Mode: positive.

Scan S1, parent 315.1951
Medium (10–40 %) | 142.0776 [C11H10+•], 195.1167 [C15H15+ loss of C5H12O3]
Large (> 40 %) | 57.0707 [C4H9+], 129.0700 [C10H9+ loss of C10H18O3], 143.0855 [C11H11+ loss of C9H16O3], 155.0853 [C12H11+ loss of C8H16O3], 157.1012 [C12H13+ loss of C8H14O3], 185.1323 [C14H17+ loss of C6H10O3], 213.1272 [C15H17O+ loss of C5H10O2], 315.1948 [precursor]
Call: Composition C20H27O3+; not identified further. CE 27.5.

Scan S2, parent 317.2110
Medium (10–40 %) | 55.0551 [C4H7+], 97.1017 [C7H13+], 143.0855 [C11H11+ loss of C9H18O3], 161.0596 [C10H9O2+ loss of C10H20O], 171.0805 [C12H11O+ loss of C8H18O2], 299.2000 [C20H27O2+ loss of H2O]
Large (> 40 %) | 189.0909 [C12H13O2+ loss of C8H16O], 203.1064 [C13H15O2+ loss of C7H14O], 207.1016 [C12H15O3+ loss of C8H14], 317.2112 [precursor]
Call: Composition C20H29O3+; not identified further. CE 27.5.

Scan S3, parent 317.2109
Medium (10–40 %) | 149.0598 [C9H9O2+ loss of C11H20O], 217.1221 [C14H17O2+ loss of C6H12O], 281.1897 [C20H25O+ loss of 2 H2O], 287.2008 [C19H27O2+ loss of CH2O]
Large (> 40 %) | 95.0860 [C7H11+], 191.1065 [C12H15O2+ loss of C8H14O], 205.1224 [C13H17O2+ loss of C7H12O], 215.1066 [C14H15O2+ loss of C6H14O], 299.2002 [C20H27O2+ loss of H2O], 317.2112 [precursor]
Call: Composition C20H29O3+; not identified further. CE 27.5.

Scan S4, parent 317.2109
Medium (10–40 %) | 95.0860 [C7H11+], 197.0962, 205.1221 [C13H17O2+ loss of C7H12O], 217.1224 [C14H17O2+ loss of C6H12O], 243.1382 [C16H19O2+ loss of C4H10O], 281.1895 [C20H25O+ loss of 2 H2O], 317.2108 [precursor]
Large (> 40 %) | 191.1066 [C12H15O2+ loss of C8H14O], 215.1065 [C14H15O2+ loss of C6H14O], 299.2006 [C20H27O2+ loss of H2O]
Call: Composition C20H29O3+; not identified further. CE 27.5.

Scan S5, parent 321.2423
Medium (10–40 %) | 81.0705 [C6H9+], 95.0860 [C7H11+], 107.0858 [C8H11+], 109.1014 [C8H13+], 119.0857 [C9H11+], 133.1012 [C10H13+ loss of C10H20O3], 161.1327 [C12H17+ loss of C8H16O3]
Large (> 40 %) | 105.0702 [C8H9+], 147.1168 [C11H15+ loss of C9H18O3], 203.1793 [C15H23+ loss of C5H10O3]
Call: Composition C20H33O3+; not identified further. CE 27.5.

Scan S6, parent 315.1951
Medium (10–40 %) | 142.0776 [C11H10+•], 195.1167 [C15H15+ loss of C5H12O3]
Large (> 40 %) | 57.0707 [C4H9+], 129.0700 [C10H9+ loss of C10H18O3], 143.0855 [C11H11+ loss of C9H16O3], 155.0853 [C12H11+ loss of C8H16O3], 157.1012 [C12H13+ loss of C8H14O3], 185.1323 [C14H17+ loss of C6H10O3], 213.1272 [C15H17O+ loss of C5H10O2], 315.1948 [precursor]
Call: Composition C20H27O3+; not identified further. CE 27.5.

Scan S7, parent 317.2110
Medium (10–40 %) | 145.0647 [C10H9O+ loss of C10H20O2], 149.0598 [C9H9O2+ loss of C11H20O], 163.0753 [C10H11O2+ loss of C10H18O], 165.0910 [C10H13O2+ loss of C10H16O], 231.1377 [C15H19O2+ loss of C5H10O], 243.1378 [C16H19O2+ loss of C4H10O], 317.2103 [precursor]
Large (> 40 %) | 191.1065 [C12H15O2+ loss of C8H14O], 205.1222 [C13H17O2+ loss of C7H12O], 299.2001 [C20H27O2+ loss of H2O]
Call: Likely formula C20H28O3 ([M+H]+, ion C20H29O3+). CE 27.5.

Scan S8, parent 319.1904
Small (≤ 10 %) | 69.0706 [C5H9+], 95.0859 [C7H11+], 121.1011 [C9H13+ loss of C10H14O4], 135.0804 [C9H11O+ loss of C10H16O3], 139.1117 [C9H15O+ loss of C10H12O3], 163.0755 [C10H11O2+ loss of C9H16O2], 175.0755 [C11H11O2+ loss of C8H16O2]
Medium (10–40 %) | 151.0752 [C9H11O2+ loss of C10H16O2]
Large (> 40 %) | 301.1797 [C19H25O3+ loss of H2O], 319.1902 [precursor]
Call: Composition C19H27O4+; not identified further. CE 27.5.

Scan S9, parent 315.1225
Medium (10–40 %) | 205.1011 [C16H13+ loss of C2H6O5], 208.0881 [C15H12O+•], 233.0961 [C17H13O+ loss of CH6O4], 261.0910 [C18H13O2+ loss of 3 H2O], 269.1172 [C17H17O3+ loss of CH2O2]
Large (> 40 %) | 223.1115 [C16H15O+ loss of C2H4O4], 251.1066 [C17H15O2+ loss of CH2O2 + H2O], 279.1013 [C18H15O3+ loss of 2 H2O], 297.1120 [C18H17O4+ loss of H2O], 315.1224 [precursor]
Call: Likely formula C18H18O5 ([M+H]+, ion C18H19O5+). CE 27.5.

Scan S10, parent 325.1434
Small (≤ 10 %) | 167.0853 [C13H11+ loss of C7H10O4], 222.1035 [C16H14O+•], 247.1116 [C18H15O+ loss of C2H6O3], 293.1168 [C19H17O3+ loss of CH4O]
Medium (10–40 %) | 223.0751 [C15H11O2+ loss of C5H10O2], 237.1271 [C17H17O+ loss of C3H4O3], 251.1067 [C17H15O2+ loss of C3H6O2], 265.1221 [C18H17O2+ loss of C2H4O2], 267.1013 [C17H15O3+ loss of C3H6O]
Large (> 40 %) | 325.1430 [precursor]
Call: Composition C20H21O4+; not identified further. CE 27.5.

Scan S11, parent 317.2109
Medium (10–40 %) | 95.0861 [C7H11+], 137.0596 [C8H9O2+ loss of C12H20O], 147.0804 [C10H11O+ loss of C10H18O2], 191.1065 [C12H15O2+ loss of C8H14O], 205.1225 [C13H17O2+ loss of C7H12O], 215.1065 [C14H15O2+ loss of C6H14O], 217.1219 [C14H17O2+ loss of C6H12O], 287.2000 [C19H27O2+ loss of CH2O]
Large (> 40 %) | 175.0753 [C11H11O2+ loss of C9H18O], 317.2110 [precursor]
Call: Composition C20H29O3+; not identified further. Likely class: Prenol lipids. CE 27.5.

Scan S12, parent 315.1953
Small (≤ 10 %) | 175.0750 [C11H11O2+ loss of C9H16O], 217.1222 [C14H17O2+ loss of C6H10O], 246.1203, 255.1378 [C17H19O2+ loss of C3H8O]
Medium (10–40 %) | 203.0701 [C12H11O3+ loss of C8H16], 259.1326 [C16H19O3+ loss of C4H8], 315.1952 [precursor]
Large (> 40 %) | 55.0551 [C4H7+], 83.0861 [C6H11+], 245.1170 [C15H17O3+ loss of C5H10]
Call: Composition C20H27O3+; not identified further. CE 27.5.

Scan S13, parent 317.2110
Medium (10–40 %) | 88.0763, 137.0597 [C8H9O2+ loss of C12H20O], 189.0908 [C12H13O2+ loss of C8H16O], 239.1425 [C17H19O+ loss of C3H10O2], 270.2783, 299.2004 [C20H27O2+ loss of H2O]
Large (> 40 %) | 163.0753 [C10H11O2+ loss of C10H18O], 187.0753 [C12H11O2+ loss of C8H18O], 257.1537 [C17H21O2+ loss of C3H8O], 275.1640 [C17H23O3+ loss of C3H6]
Call: Composition C20H29O3+; not identified further. CE 27.5.

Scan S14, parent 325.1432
Small (≤ 10 %) | 266.1259
Medium (10–40 %) | 203.0853 [C16H11+ loss of C4H10O4], 204.0933 [C16H12+•], 219.1167 [C17H15+ loss of C3H6O4], 224.0831 [C15H12O2+•], 232.0881 [C17H12O+•], 247.1118 [C18H15O+ loss of C2H6O3], 250.0988 [C17H14O2+•], 325.1432 [precursor]
Large (> 40 %) | 265.1223 [C18H17O2+ loss of C2H4O2]
Call: Composition C20H21O4+; not identified further. CE 27.5.

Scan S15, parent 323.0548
Small (≤ 10 %) | 239.0699 [C15H11O3+ loss of C3O3], 305.0442
Medium (10–40 %) | 165.0699, 193.0647 [C14H9O+ loss of C4H2O5], 221.0595 [C15H9O2+ loss of C3H2O4], 249.0544 [C16H9O3+ loss of C2H2O3], 267.0648 [C16H11O4+ loss of C2O2], 277.0493 [C17H9O4+ loss of CH2O2]
Large (> 40 %) | 295.0598 [C17H11O5+ loss of CO], 323.0546 [precursor]
Call: Composition C18H11O6+; not identified further. CE 27.5.

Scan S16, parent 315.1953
Medium (10–40 %) | 69.0706 [C5H9+], 123.1168 [C9H15+ loss of C11H12O3], 193.0857 [C11H13O3+ loss of C9H14], 203.1064 [C13H15O2+ loss of C7H12O], 227.1063 [C15H15O2+ loss of C5H12O], 241.1220 [C16H17O2+ loss of C4H10O]
Large (> 40 %) | 81.0705 [C6H9+], 269.1896 [C19H25O+ loss of CH2O2], 297.1844 [C20H25O2+ loss of H2O], 315.1950 [precursor]
Call: Composition C20H27O3+; not identified further. CE 27.5.

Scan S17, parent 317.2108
Small (≤ 10 %) | 55.0551 [C4H7+], 69.0706 [C5H9+], 95.0860 [C7H11+], 221.1168 [C13H17O3+ loss of C7H12], 229.1223 [C15H17O2+ loss of C5H12O], 275.1640 [C17H23O3+ loss of C3H6]
Medium (10–40 %) | 81.0705 [C6H9+]
Large (> 40 %) | 123.1169 [C9H15+ loss of C11H14O3], 179.0701 [C10H11O3+ loss of C10H18], 317.2101 [precursor]
Call: Composition C20H29O3+; not identified further. CE 27.5.

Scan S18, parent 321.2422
Medium (10–40 %) | 81.0704 [C6H9+], 93.0703 [C7H9+], 95.0861 [C7H11+], 107.0858 [C8H11+], 109.1014 [C8H13+], 119.0858 [C9H11+], 133.1012 [C10H13+ loss of C10H20O3]
Large (> 40 %) | 105.0702 [C8H9+], 147.1167 [C11H15+ loss of C9H18O3], 203.1793 [C15H23+ loss of C5H10O3]
Call: Composition C20H33O3+; not identified further. CE 27.5.

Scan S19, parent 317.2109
Medium (10–40 %) | 81.0705 [C6H9+], 93.0703 [C7H9+], 105.0703 [C8H9+], 119.0857 [C9H11+ loss of C11H18O3], 133.0649 [C9H9O+ loss of C11H20O2], 147.0805 [C10H11O+ loss of C10H18O2], 193.0862 [C11H13O3+ loss of C9H16], 203.1065 [C13H15O2+ loss of C7H14O]
Large (> 40 %) | 95.0860 [C7H11+], 123.0806 [C8H11O+ loss of C12H18O2]
Call: Composition C20H29O3+; not identified further. CE 27.5.

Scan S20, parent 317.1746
Small (≤ 10 %) | 173.0961 [C12H13O+ loss of C7H12O3], 187.0754 [C12H11O2+ loss of C7H14O2], 201.0910 [C13H13O2+ loss of C6H12O2], 202.0986, 203.1066 [C13H15O2+ loss of C6H10O2]
Medium (10–40 %) | 229.1221 [C15H17O2+ loss of C4H8O2], 241.1222 [C16H17O2+ loss of C3H8O2], 299.1640 [C19H23O3+ loss of H2O]
Large (> 40 %) | 271.1690 [C18H23O2+ loss of CH2O2], 317.1746 [precursor]
Call: Likely formula C19H24O4 ([M+H]+, ion C19H25O4+). CE 27.5.

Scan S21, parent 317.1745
Small (≤ 10 %) | 273.1854 [C18H25O2+ loss of CO2]
Medium (10–40 %) | 69.0706 [C5H9+], 109.1015 [C8H13+], 121.1014 [C9H13+ loss of C10H12O4], 139.1117 [C9H15O+ loss of C10H10O3], 151.0752 [C9H11O2+ loss of C10H14O2], 271.1692 [C18H23O2+ loss of CH2O2], 281.1175, 299.1274
Large (> 40 %) | 317.1744 [precursor]
Call: Composition C19H25O4+; not identified further. CE 27.5.

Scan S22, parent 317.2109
Medium (10–40 %) | 67.0550 [C5H7+], 81.0704 [C6H9+], 95.0859 [C7H11+], 109.1016 [C8H13+], 123.0441 [C7H7O2+ loss of C13H22O], 299.1997
Large (> 40 %) | 81.0341 [C5H5O+], 95.0496 [C6H7O+], 123.1170 [C9H15+ loss of C11H14O3], 317.2107 [precursor]
Call: Composition C20H29O3+; not identified further. CE 27.5.

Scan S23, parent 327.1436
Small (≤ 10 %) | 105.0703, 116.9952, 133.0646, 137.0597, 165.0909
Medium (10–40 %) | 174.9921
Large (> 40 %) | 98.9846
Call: Unassigned. CE 27.5.

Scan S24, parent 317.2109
Medium (10–40 %) | 95.0861 [C7H11+], 137.0596 [C8H9O2+ loss of C12H20O], 147.0804 [C10H11O+ loss of C10H18O2], 191.1065 [C12H15O2+ loss of C8H14O], 205.1225 [C13H17O2+ loss of C7H12O], 215.1065 [C14H15O2+ loss of C6H14O], 217.1219 [C14H17O2+ loss of C6H12O], 287.2000 [C19H27O2+ loss of CH2O]
Large (> 40 %) | 175.0753 [C11H11O2+ loss of C9H18O], 317.2110 [precursor]
Call: Composition C20H29O3+; not identified further. CE 27.5.

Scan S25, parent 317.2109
Medium (10–40 %) | 149.0598 [C9H9O2+ loss of C11H20O], 217.1221 [C14H17O2+ loss of C6H12O], 281.1897 [C20H25O+ loss of 2 H2O], 287.2008 [C19H27O2+ loss of CH2O]
Large (> 40 %) | 95.0860 [C7H11+], 191.1065 [C12H15O2+ loss of C8H14O], 205.1224 [C13H17O2+ loss of C7H12O], 215.1066 [C14H15O2+ loss of C6H14O], 299.2002 [C20H27O2+ loss of H2O], 317.2112 [precursor]
Call: Composition C20H29O3+; not identified further. CE 27.5.

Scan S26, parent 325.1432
Medium (10–40 %) | 233.0959 [C17H13O+ loss of C3H8O3], 266.1299 [C18H18O2+•]
Large (> 40 %) | 178.0779 [C14H10+•], 193.1011 [C15H13+ loss of C5H8O4], 221.0958 [C16H13O+ loss of C4H8O3], 247.1116 [C18H15O+ loss of C2H6O3], 251.0703 [C16H11O3+ loss of C4H10O], 265.0860 [C17H13O3+ loss of C3H8O], 265.1222 [C18H17O2+ loss of C2H4O2], 293.1168 [C19H17O3+ loss of CH4O]
Call: Composition C20H21O4+; not identified further. CE 27.5.

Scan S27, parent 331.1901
Large (> 40 %) | 98.9847, 199.1117 [C14H15O+ loss of C6H12O3], 201.0910 [C13H13O2+ loss of C7H14O2], 227.1065 [C15H15O2+ loss of C5H12O2], 245.1171 [C15H17O3+ loss of C5H10O], 267.1740 [C19H23O+ loss of CH2O2 + H2O], 285.1846 [C19H25O2+ loss of CH2O2], 295.1689 [C20H23O2+ loss of 2 H2O], 313.1796 [C20H25O3+ loss of H2O], 331.1899 [precursor]
Call: Composition C20H27O4+; not identified further. CE 27.5.

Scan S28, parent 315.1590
Small (≤ 10 %) | 83.0497 [C5H7O+], 251.1436 [C18H19O+ loss of CH2O2 + H2O]
Medium (10–40 %) | 69.0706 [C5H9+], 195.0806 [C14H11O+ loss of C5H12O3], 199.0754 [C13H11O2+ loss of C6H12O2], 279.1378 [C19H19O2+ loss of 2 H2O]
Large (> 40 %) | 181.0647 [C13H9O+ loss of C6H14O3], 209.0593, 297.1483 [C19H21O3+ loss of H2O], 315.1590 [precursor]
Call: Composition C19H23O4+; not identified further. CE 27.5.

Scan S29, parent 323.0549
Small (≤ 10 %) | 205.0649 [C15H9O+ loss of C3H2O5], 239.0703 [C15H11O3+ loss of C3O3]
Medium (10–40 %) | 165.0699, 193.0648 [C14H9O+ loss of C4H2O5], 221.0596 [C15H9O2+ loss of C3H2O4], 249.0546 [C16H9O3+ loss of C2H2O3], 267.0652 [C16H11O4+ loss of C2O2], 277.0496 [C17H9O4+ loss of CH2O2]
Large (> 40 %) | 295.0598 [C17H11O5+ loss of CO], 323.0550 [precursor]
Call: Composition C18H11O6+; not identified further. CE 27.5.

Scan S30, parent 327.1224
Small (≤ 10 %) | 206.0726, 252.0782
Medium (10–40 %) | 178.0775 [C14H10+•], 193.1011 [C15H13+ loss of C4H6O5], 277.0859 [C18H13O3+ loss of CH6O2], 295.0963 [C18H15O4+ loss of CH4O]
Large (> 40 %) | 98.9846, 221.0960 [C16H13O+ loss of C3H6O4], 249.0910 [C17H13O2+ loss of C2H6O3], 267.1014 [C17H15O3+ loss of C2H4O2]
Call: Composition C19H19O5+; not identified further. CE 27.5.
